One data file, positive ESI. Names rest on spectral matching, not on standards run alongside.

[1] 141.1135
++++ (> 60 %): 141.1135 [C6H13N4+ precursor] | ++ (5–25 %): 58.0659 [C3H8N+ (loss of C3H5N3)],85.0765 [C4H9N2+ (loss of C2H4N2)],98.0718 [C4H8N3+ (loss of C2H5N)],112.0874 [C5H10N3+ (loss of CH3N)] | + (≤ 5 %): 56.8956
Interpretation: C6H13N4+; most likely C6H12N4 as [M+H]+. No structure assigned. Retention 136 s.
Ranked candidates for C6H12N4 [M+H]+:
  Methenamine, C1N2CN3CN1CN(C2)C3, p=0.30
  1,3,5,7-tetrazatricyclo[5.1.1.13,5]decane, C1N2CN1CN1CN(C1)C2, p=0.16
  1,3,6,8-tetrazatricyclo[4.3.1.03,8]decane, C1CN2CN3CN1CN2C3, p=0.10
  none of these, p=0.44

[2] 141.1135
++++ (> 60 %): 141.1135 [C6H13N4+ precursor] | ++ (5–25 %): 58.0659 [C3H8N+ (loss of C3H5N3)],71.0610 [C3H7N2+ (loss of C3H6N2)],85.0766 [C4H9N2+ (loss of C2H4N2)],98.0718 [C4H8N3+ (loss of C2H5N)],112.0873 [C5H10N3+ (loss of CH3N)] | + (≤ 5 %): 53.9058,58.0210,66.9234,76.9702
Interpretation: C6H12N4, [M+H]+: Methenamine or an isomer (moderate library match). C1N2CN3CN1CN(C2)C3. (Organoheterocyclic compounds > Triazinanes). Retention 105 s.

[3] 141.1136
++++ (> 60 %): 141.1135 [C6H13N4+ precursor] | ++ (5–25 %): 58.0659 [C3H8N+ (loss of C3H5N3)],71.0611 [C3H7N2+ (loss of C3H6N2)],85.0766 [C4H9N2+ (loss of C2H4N2)],98.0718 [C4H8N3+ (loss of C2H5N)],112.0873 [C5H10N3+ (loss of CH3N)] | + (≤ 5 %): 52.0704,54.0159
Interpretation: Tentative: Methenamine (C6H12N4, [M+H]+), C1N2CN3CN1CN(C2)C3, or a close isomer. Class: Organoheterocyclic compounds > Triazinanes. Retention 85 s.

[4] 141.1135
++++ (> 60 %): 141.1135 [C6H13N4+ precursor] | ++ (5–25 %): 58.0659 [C3H8N+ (loss of C3H5N3)],71.0611 [C3H7N2+ (loss of C3H6N2)],85.0766 [C4H9N2+ (loss of C2H4N2)],98.0717 [C4H8N3+ (loss of C2H5N)],112.0872 [C5H10N3+ (loss of CH3N)] | + (≤ 5 %): 96.0141
Interpretation: Methenamine, C6H12N4, [M+H]+, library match (level 2). SMILES C1N2CN3CN1CN(C2)C3. Belongs to Organoheterocyclic compounds > Triazinanes. Retention 95 s.

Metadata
Mass spectrometer: Q Exactive
Study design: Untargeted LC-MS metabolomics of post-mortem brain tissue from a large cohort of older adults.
Run details: run type: blank
Data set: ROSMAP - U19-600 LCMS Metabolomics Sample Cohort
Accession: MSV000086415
